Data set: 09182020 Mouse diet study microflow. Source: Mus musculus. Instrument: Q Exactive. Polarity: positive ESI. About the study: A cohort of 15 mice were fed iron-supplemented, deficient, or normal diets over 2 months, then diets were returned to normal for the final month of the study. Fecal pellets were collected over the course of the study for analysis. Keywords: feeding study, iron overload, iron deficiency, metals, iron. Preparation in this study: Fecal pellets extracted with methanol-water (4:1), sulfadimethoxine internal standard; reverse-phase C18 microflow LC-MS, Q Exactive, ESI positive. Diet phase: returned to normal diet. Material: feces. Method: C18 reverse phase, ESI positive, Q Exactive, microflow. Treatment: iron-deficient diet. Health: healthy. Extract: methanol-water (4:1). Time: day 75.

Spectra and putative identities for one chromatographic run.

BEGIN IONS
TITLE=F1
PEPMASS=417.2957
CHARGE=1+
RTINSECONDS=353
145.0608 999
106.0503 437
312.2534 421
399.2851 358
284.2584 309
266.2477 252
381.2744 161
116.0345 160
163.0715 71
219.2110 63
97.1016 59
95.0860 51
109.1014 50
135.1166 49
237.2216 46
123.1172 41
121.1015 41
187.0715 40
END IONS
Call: C21H41N2O6+; most likely C21H40N2O6 as [M+H]+. No structure assigned. Likely class: Carboxylic acids and derivatives.
Possible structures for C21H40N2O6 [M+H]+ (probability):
- CCCCCCCCCCCCCC(O)CC(=O)NCC(=O)NC(CO)C(=O)O (in silico) (15%)
- CC(C)CCCCCCCCCCC(O)CC(=O)NCC(=O)NC(CO)C(=O)O (in silico) (6%)
- none of these (79%)
Fragment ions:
- 399.2851: C21H39N2O5+
- 381.2744: C21H37N2O4+
- 312.2534: C18H34NO3+
- 284.2584: C17H34NO2+
- 266.2477: C17H32NO+
- 237.2216: C16H29O+
- 219.2110: C16H27+
- 187.0715: C7H11N2O4+
- 163.0715: C5H11N2O4+
- 145.0608: C5H9N2O3+
- 135.1166: C10H15+
- 123.1172: C9H15+
- 121.1015: C9H13+
- 116.0345: C4H6NO3+
- 109.1014: C8H13+
- 106.0503: C3H8NO3+
- 97.1016: C7H13+
- 95.0860: C7H11+

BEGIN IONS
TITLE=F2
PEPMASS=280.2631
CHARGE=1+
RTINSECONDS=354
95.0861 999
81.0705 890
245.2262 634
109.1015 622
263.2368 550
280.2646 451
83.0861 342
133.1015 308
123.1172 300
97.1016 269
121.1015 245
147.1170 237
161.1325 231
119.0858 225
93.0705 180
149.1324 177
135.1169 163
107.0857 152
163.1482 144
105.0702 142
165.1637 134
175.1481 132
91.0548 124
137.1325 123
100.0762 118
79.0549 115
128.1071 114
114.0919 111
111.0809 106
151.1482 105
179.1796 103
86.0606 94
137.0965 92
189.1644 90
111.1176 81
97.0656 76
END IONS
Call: Ion formula C18H34NO+; adduct and structure open. Likely class: Fatty Acyls.
Fragment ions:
- 280.2646: C18H34NO+ precursor
- 263.2368: C18H31O+
- 245.2262: C18H29+
- 179.1796: C13H23+
- 165.1637: C12H21+
- 163.1482: C12H19+
- 151.1482: C11H19+
- 149.1324: C11H17+
- 147.1170: C11H15+
- 137.1325: C10H17+
- 137.0965: C9H13O+
- 135.1169: C10H15+
- 133.1015: C10H13+
- 128.1071: C7H14NO+
- 123.1172: C9H15+
- 121.1015: C9H13+
- 119.0858: C9H11+
- 114.0919: C6H12NO+
- 111.1176: C8H15+
- 111.0809: C7H11O+
- 109.1015: C8H13+
- 107.0857: C8H11+
- 105.0702: C8H9+
- 100.0762: C5H10NO+
- 97.1016: C7H13+
- 97.0656: C6H9O+
- 95.0861: C7H11+
- 93.0705: C7H9+
- 91.0548: C7H7+
- 86.0606: C4H8NO+
- 83.0861: C6H11+
- 81.0705: C6H9+
- 79.0549: C6H7+

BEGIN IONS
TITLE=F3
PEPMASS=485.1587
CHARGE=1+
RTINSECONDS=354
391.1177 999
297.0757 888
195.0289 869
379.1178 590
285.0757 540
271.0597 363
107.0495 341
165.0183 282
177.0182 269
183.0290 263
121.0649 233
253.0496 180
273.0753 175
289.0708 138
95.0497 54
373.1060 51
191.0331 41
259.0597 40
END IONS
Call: C29H25O7+; most likely C29H24O7 as [M+H]+. No structure assigned. Likely class: Diarylheptanoids.
Fragment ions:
- 391.1177: C23H19O6+
- 379.1178: C22H19O6+
- 297.0757: C17H13O5+
- 289.0708: C15H13O6+
- 285.0757: C16H13O5+
- 273.0753: C15H13O5+
- 271.0597: C15H11O5+
- 259.0597: C14H11O5+
- 253.0496: C15H9O4+
- 195.0289: C9H7O5+
- 183.0290: C8H7O5+
- 177.0182: C9H5O4+
- 165.0183: C8H5O4+
- 121.0649: C8H9O+
- 107.0495: C7H7O+
- 95.0497: C6H7O+

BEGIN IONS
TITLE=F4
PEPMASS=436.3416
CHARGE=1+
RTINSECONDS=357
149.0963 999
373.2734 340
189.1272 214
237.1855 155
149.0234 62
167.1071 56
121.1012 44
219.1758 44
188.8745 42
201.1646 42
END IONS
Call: Ion formula C26H46NO4+; adduct and structure open.
Possible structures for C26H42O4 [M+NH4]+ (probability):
- 11'-Carboxy-alpha-chromanol, Cc1c(C)c2c(c(C)c1O)CCC(C)(CCCC(C)CCCC(C)CCC(=O)O)O2 (10%)
- none of these (90%)
Fragment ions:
- 373.2734: C24H37O3+
- 237.1855: C15H25O2+
- 201.1646: C15H21+
- 189.1272: C13H17O+
- 167.1071: C10H15O2+
- 149.0963: C10H13O+
- 149.0234: C8H5O3+
- 121.1012: C9H13+

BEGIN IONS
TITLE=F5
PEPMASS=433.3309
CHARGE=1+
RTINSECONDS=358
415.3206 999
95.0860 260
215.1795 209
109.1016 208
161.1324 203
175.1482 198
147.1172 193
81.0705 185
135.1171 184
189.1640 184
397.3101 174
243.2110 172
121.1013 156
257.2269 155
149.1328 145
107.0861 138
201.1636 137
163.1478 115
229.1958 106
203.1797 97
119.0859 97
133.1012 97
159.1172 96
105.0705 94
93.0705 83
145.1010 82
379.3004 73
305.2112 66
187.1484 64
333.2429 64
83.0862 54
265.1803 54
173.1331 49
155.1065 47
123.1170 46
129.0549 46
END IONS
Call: Ion formula C27H45O4+; adduct and structure open. Likely class: Steroids and steroid derivatives.
Fragment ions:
- 415.3206: C27H43O3+
- 397.3101: C27H41O2+
- 379.3004: C27H39O+
- 333.2429: C21H33O3+
- 305.2112: C19H29O3+
- 265.1803: C16H25O3+
- 257.2269: C19H29+
- 243.2110: C18H27+
- 229.1958: C17H25+
- 215.1795: C16H23+
- 203.1797: C15H23+
- 201.1636: C15H21+
- 189.1640: C14H21+
- 187.1484: C14H19+
- 175.1482: C13H19+
- 173.1331: C13H17+
- 163.1478: C12H19+
- 161.1324: C12H17+
- 159.1172: C12H15+
- 155.1065: C9H15O2+
- 149.1328: C11H17+
- 147.1172: C11H15+
- 145.1010: C11H13+
- 135.1171: C10H15+
- 133.1012: C10H13+
- 129.0549: C6H9O3+
- 123.1170: C9H15+
- 121.1013: C9H13+
- 119.0859: C9H11+
- 109.1016: C8H13+
- 107.0861: C8H11+
- 105.0705: C8H9+
- 95.0860: C7H11+
- 93.0705: C7H9+
- 83.0862: C6H11+
- 81.0705: C6H9+

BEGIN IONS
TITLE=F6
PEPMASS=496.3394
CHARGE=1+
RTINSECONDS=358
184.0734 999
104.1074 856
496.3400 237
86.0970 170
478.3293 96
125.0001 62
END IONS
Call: Level 3: LPC 16:0 | C24H50NO7P | [M+H]+. Branching and the place of the chain on the backbone are not determined.
Fragment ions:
- 496.3400: C24H51NO7P+ precursor
- 478.3293: C24H49NO6P+
- 184.0734: C5H15NO4P+
- 125.0001: C2H6O4P+
- 104.1074: C5H14NO+
- 86.0970: C5H12N+

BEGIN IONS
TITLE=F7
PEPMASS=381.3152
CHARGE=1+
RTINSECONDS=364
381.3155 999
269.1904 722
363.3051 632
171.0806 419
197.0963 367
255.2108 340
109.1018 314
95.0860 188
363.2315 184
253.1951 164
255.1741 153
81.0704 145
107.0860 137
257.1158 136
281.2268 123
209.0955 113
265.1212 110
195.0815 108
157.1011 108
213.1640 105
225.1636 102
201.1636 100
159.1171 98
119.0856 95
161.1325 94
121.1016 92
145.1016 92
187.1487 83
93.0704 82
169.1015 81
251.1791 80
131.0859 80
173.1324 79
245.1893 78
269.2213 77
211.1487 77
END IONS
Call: Ion formula probably C27H41O+. Likely class: Steroids and steroid derivatives.
Fragment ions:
- 381.3155: C27H41O+ precursor
- 363.3051: C27H39+
- 281.2268: C21H29+
- 269.1904: C19H25O+
- 255.2108: C19H27+
- 255.1741: C18H23O+
- 253.1951: C19H25+
- 251.1791: C19H23+
- 225.1636: C17H21+
- 213.1640: C16H21+
- 211.1487: C16H19+
- 201.1636: C15H21+
- 197.0963: C14H13O+
- 187.1487: C14H19+
- 173.1324: C13H17+
- 171.0806: C12H11O+
- 169.1015: C13H13+
- 161.1325: C12H17+
- 159.1171: C12H15+
- 157.1011: C12H13+
- 145.1016: C11H13+
- 131.0859: C10H11+
- 121.1016: C9H13+
- 119.0856: C9H11+
- 109.1018: C8H13+
- 107.0860: C8H11+
- 95.0860: C7H11+
- 93.0704: C7H9+
- 81.0704: C6H9+

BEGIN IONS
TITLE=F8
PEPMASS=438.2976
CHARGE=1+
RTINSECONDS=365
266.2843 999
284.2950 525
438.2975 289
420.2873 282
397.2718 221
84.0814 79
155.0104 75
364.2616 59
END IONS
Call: LPE O-16:1, C21H44NO6P, [M+H]+ (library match). Belongs to ether lysophosphatidylethanolamine.
Fragment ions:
- 438.2975: C21H45NO6P+ precursor
- 420.2873: C21H43NO5P+
- 364.2616: C18H39NO4P+
- 284.2950: C18H38NO+
- 266.2843: C18H36N+
- 155.0104: C3H8O5P+
- 84.0814: C5H10N+

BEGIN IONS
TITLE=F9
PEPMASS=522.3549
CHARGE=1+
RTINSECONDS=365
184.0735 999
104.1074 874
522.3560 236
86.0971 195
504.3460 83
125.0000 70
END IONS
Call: lysophosphatidylcholine; LPC 18:1; C26H52NO7P; [M+H]+.
Fragment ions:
- 522.3560: C26H53NO7P+ precursor
- 504.3460: C26H51NO6P+
- 184.0735: C5H15NO4P+
- 125.0000: C2H6O4P+
- 104.1074: C5H14NO+
- 86.0971: C5H12N+

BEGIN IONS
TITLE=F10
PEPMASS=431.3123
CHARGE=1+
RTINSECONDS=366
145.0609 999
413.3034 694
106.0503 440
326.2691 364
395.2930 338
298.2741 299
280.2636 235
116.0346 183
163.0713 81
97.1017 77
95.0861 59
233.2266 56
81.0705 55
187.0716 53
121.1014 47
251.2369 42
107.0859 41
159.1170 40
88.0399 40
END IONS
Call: C22H43N2O6+; most likely C22H42N2O6 as [M+H]+. No structure assigned. Likely class: Carboxylic acids and derivatives.
Possible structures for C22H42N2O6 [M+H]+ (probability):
- N-3-hydroxy-13-methyl-hexadecanoyl glycyl-serine, CC(C)CCCCCCCCCCCC(O)CC(=O)NCC(=O)NC(CO)C(=O)O (30%)
- CCCCCCCCCCCCCCC(O)CC(=O)NCC(=O)NC(CO)C(=O)O (in silico) (3%)
- CCCC(C)CCCCCCCCCC(O)CC(=O)NCC(=O)NC(CO)C(=O)O (3%)
- none of these (64%)
Fragment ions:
- 326.2691: C19H36NO3+
- 298.2741: C18H36NO2+
- 280.2636: C18H34NO+
- 251.2369: C17H31O+
- 233.2266: C17H29+
- 187.0716: C7H11N2O4+
- 163.0713: C5H11N2O4+
- 159.1170: C12H15+
- 145.0609: C5H9N2O3+
- 121.1014: C9H13+
- 116.0346: C4H6NO3+
- 107.0859: C8H11+
- 106.0503: C3H8NO3+
- 97.1017: C7H13+
- 95.0861: C7H11+
- 88.0399: C3H6NO2+
- 81.0705: C6H9+

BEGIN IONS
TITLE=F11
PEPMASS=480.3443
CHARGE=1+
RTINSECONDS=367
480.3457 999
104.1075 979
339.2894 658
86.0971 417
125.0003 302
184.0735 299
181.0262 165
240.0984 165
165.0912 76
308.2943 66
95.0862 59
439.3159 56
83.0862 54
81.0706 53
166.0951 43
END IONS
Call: C24H51NO6P+; most likely C24H50NO6P as [M+H]+. No structure assigned. Likely class: Glycerophospholipids.
Fragment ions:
- 480.3457: C24H51NO6P+ precursor
- 339.2894: C21H39O3+
- 308.2943: C20H38NO+
- 184.0735: C5H15NO4P+
- 181.0262: C5H10O5P+
- 165.0912: C10H13O2+
- 125.0003: C2H6O4P+
- 104.1075: C5H14NO+
- 95.0862: C7H11+
- 86.0971: C5H12N+
- 83.0862: C6H11+
- 81.0706: C6H9+

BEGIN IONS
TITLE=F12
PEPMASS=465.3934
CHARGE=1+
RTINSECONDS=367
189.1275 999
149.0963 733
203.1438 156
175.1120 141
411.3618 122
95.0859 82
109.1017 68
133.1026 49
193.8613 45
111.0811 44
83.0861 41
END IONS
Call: C29H53O4+; most likely C29H52O4 as [M+H]+. No structure assigned.
Fragment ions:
- 411.3618: C29H47O+
- 203.1438: C14H19O+
- 189.1275: C13H17O+
- 175.1120: C12H15O+
- 149.0963: C10H13O+
- 111.0811: C7H11O+
- 109.1017: C8H13+
- 95.0859: C7H11+
- 83.0861: C6H11+

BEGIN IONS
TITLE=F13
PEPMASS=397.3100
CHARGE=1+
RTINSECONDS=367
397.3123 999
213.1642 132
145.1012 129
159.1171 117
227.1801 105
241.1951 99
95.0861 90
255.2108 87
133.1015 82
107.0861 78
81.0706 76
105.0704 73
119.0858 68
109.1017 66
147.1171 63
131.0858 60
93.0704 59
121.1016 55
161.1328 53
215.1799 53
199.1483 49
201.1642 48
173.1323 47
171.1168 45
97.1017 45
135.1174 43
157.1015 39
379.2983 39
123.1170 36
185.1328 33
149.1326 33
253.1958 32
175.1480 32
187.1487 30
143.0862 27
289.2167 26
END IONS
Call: Ion formula C27H41O2+; adduct and structure open. Likely class: Steroids and steroid derivatives.
Fragment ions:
- 397.3123: C27H41O2+ precursor
- 289.2167: C19H29O2+
- 255.2108: C19H27+
- 253.1958: C19H25+
- 241.1951: C18H25+
- 227.1801: C17H23+
- 215.1799: C16H23+
- 213.1642: C16H21+
- 201.1642: C15H21+
- 199.1483: C15H19+
- 187.1487: C14H19+
- 185.1328: C14H17+
- 175.1480: C13H19+
- 173.1323: C13H17+
- 171.1168: C13H15+
- 161.1328: C12H17+
- 159.1171: C12H15+
- 157.1015: C12H13+
- 149.1326: C11H17+
- 147.1171: C11H15+
- 145.1012: C11H13+
- 143.0862: C11H11+
- 135.1174: C10H15+
- 133.1015: C10H13+
- 131.0858: C10H11+
- 123.1170: C9H15+
- 121.1016: C9H13+
- 119.0858: C9H11+
- 109.1017: C8H13+
- 107.0861: C8H11+
- 105.0704: C8H9+
- 97.1017: C7H13+
- 95.0861: C7H11+
- 93.0704: C7H9+
- 81.0706: C6H9+

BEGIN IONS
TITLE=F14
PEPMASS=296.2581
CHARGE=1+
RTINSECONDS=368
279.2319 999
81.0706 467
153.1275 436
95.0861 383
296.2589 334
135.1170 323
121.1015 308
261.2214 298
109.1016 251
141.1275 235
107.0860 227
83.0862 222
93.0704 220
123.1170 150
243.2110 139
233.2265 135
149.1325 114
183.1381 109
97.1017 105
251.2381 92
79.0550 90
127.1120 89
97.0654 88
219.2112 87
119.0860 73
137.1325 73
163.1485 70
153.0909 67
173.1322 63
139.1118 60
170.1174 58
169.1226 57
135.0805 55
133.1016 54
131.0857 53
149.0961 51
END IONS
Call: Ion formula C18H34NO2+; adduct and structure open.
Fragment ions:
- 296.2589: C18H34NO2+ precursor
- 279.2319: C18H31O2+
- 261.2214: C18H29O+
- 251.2381: C17H31O+
- 243.2110: C18H27+
- 233.2265: C17H29+
- 219.2112: C16H27+
- 183.1381: C11H19O2+
- 170.1174: C9H16NO2+
- 169.1226: C10H17O2+
- 163.1485: C12H19+
- 153.1275: C10H17O+
- 153.0909: C9H13O2+
- 149.1325: C11H17+
- 149.0961: C10H13O+
- 141.1275: C9H17O+
- 139.1118: C9H15O+
- 137.1325: C10H17+
- 135.1170: C10H15+
- 135.0805: C9H11O+
- 133.1016: C10H13+
- 131.0857: C10H11+
- 127.1120: C8H15O+
- 123.1170: C9H15+
- 121.1015: C9H13+
- 119.0860: C9H11+
- 109.1016: C8H13+
- 107.0860: C8H11+
- 97.1017: C7H13+
- 97.0654: C6H9O+
- 95.0861: C7H11+
- 93.0704: C7H9+
- 83.0862: C6H11+
- 81.0706: C6H9+
- 79.0550: C6H7+

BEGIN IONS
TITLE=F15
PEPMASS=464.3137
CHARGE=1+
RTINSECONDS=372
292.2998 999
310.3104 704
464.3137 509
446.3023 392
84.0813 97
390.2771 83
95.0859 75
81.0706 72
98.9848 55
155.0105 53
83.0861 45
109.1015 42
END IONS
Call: C23H47NO6P+; most likely C23H46NO6P as [M+H]+. No structure assigned. Likely class: Glycerophospholipids.
Possible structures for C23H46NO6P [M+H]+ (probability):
- CCCCCC=CCC=CCCCCCCCCNCCOP(=O)(O)OCC(O)CO (in silico) (13%)
- none of these (87%)
Fragment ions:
- 464.3137: C23H47NO6P+ precursor
- 446.3023: C23H45NO5P+
- 390.2771: C20H41NO4P+
- 310.3104: C20H40NO+
- 292.2998: C20H38N+
- 155.0105: C3H8O5P+
- 109.1015: C8H13+
- 98.9848: H4O4P+
- 95.0859: C7H11+
- 84.0813: C5H10N+
- 83.0861: C6H11+
- 81.0706: C6H9+

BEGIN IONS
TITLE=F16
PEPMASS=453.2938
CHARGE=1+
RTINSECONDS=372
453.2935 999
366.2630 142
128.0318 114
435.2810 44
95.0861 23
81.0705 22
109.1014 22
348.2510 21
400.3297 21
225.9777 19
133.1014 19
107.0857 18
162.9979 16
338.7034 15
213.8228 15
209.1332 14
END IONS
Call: C22H42N2NaO6+; most likely C22H42N2O6 as [M+Na]+. No structure assigned. Likely class: Carboxylic acids and derivatives.
Possible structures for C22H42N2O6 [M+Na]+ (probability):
- N-3-hydroxy-13-methyl-hexadecanoyl glycyl-serine, CC(C)CCCCCCCCCCCC(O)CC(=O)NCC(=O)NC(CO)C(=O)O (30%)
- CCCCCCCCCCCCCCC(O)CC(=O)NCC(=O)NC(CO)C(=O)O (in silico) (5%)
- none of these (65%)
Fragment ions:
- 453.2935: C22H42N2NaO6+ precursor
- 366.2630: C19H37NNaO4+
- 348.2510: C19H35NNaO3+
- 209.1332: C16H17+
- 162.9979: C3H3N2O6+
- 133.1014: C10H13+
- 128.0318: C3H7NNaO3+
- 109.1014: C8H13+
- 107.0857: C8H11+
- 95.0861: C7H11+
- 81.0705: C6H9+

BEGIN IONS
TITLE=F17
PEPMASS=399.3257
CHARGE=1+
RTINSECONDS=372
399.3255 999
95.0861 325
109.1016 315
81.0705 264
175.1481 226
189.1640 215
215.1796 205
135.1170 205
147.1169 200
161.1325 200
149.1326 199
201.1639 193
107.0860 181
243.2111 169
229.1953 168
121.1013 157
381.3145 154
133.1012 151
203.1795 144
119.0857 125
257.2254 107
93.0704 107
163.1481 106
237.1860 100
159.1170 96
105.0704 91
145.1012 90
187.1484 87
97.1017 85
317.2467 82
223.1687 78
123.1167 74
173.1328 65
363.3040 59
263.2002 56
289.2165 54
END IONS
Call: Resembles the [M+H-2H2O]+ spectrum of ChenoDeoxyCholic acid (CC(CCC(=O)O)C1CCC2C3C(O)CC4CC(O)CCC4(C)C3CCC12C, m/z 357.2788); the precursor differs by +C3H6. That gives C27H43O2+. The scaffold is a hypothesis.
Fragment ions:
- 399.3255: C27H43O2+ precursor
- 289.2165: C19H29O2+
- 263.2002: C17H27O2+
- 243.2111: C18H27+
- 237.1860: C15H25O2+
- 229.1953: C17H25+
- 223.1687: C14H23O2+
- 215.1796: C16H23+
- 203.1795: C15H23+
- 201.1639: C15H21+
- 189.1640: C14H21+
- 187.1484: C14H19+
- 175.1481: C13H19+
- 173.1328: C13H17+
- 163.1481: C12H19+
- 161.1325: C12H17+
- 159.1170: C12H15+
- 149.1326: C11H17+
- 147.1169: C11H15+
- 145.1012: C11H13+
- 135.1170: C10H15+
- 133.1012: C10H13+
- 123.1167: C9H15+
- 121.1013: C9H13+
- 119.0857: C9H11+
- 109.1016: C8H13+
- 107.0860: C8H11+
- 105.0704: C8H9+
- 97.1017: C7H13+
- 95.0861: C7H11+
- 93.0704: C7H9+
- 81.0705: C6H9+

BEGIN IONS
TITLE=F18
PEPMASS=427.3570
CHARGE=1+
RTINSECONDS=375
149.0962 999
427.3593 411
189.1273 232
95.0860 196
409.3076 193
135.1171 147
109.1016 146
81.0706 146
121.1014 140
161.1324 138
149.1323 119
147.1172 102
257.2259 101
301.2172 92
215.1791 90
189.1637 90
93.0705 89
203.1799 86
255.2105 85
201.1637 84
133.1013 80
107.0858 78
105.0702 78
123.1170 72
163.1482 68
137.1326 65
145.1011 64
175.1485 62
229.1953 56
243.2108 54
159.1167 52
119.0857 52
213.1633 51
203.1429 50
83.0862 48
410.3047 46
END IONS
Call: Ion formula C29H47O2+; adduct and structure open.
Possible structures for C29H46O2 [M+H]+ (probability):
- Cholesta-3,5-dien-3-ol acetate, CC(=O)OC1=CC2=CCC3C(CCC4(C)C(C(C)CCCC(C)C)CCC34)C2(C)CC1 (26%)
- none of these (74%)
Fragment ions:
- 427.3593: C29H47O2+ precursor
- 301.2172: C20H29O2+
- 257.2259: C19H29+
- 255.2105: C19H27+
- 243.2108: C18H27+
- 229.1953: C17H25+
- 215.1791: C16H23+
- 213.1633: C16H21+
- 203.1799: C15H23+
- 203.1429: C14H19O+
- 201.1637: C15H21+
- 189.1637: C14H21+
- 189.1273: C13H17O+
- 175.1485: C13H19+
- 163.1482: C12H19+
- 161.1324: C12H17+
- 159.1167: C12H15+
- 149.1323: C11H17+
- 149.0962: C10H13O+
- 147.1172: C11H15+
- 145.1011: C11H13+
- 137.1326: C10H17+
- 135.1171: C10H15+
- 133.1013: C10H13+
- 123.1170: C9H15+
- 121.1014: C9H13+
- 119.0857: C9H11+
- 109.1016: C8H13+
- 107.0858: C8H11+
- 105.0702: C8H9+
- 95.0860: C7H11+
- 93.0705: C7H9+
- 83.0862: C6H11+
- 81.0706: C6H9+
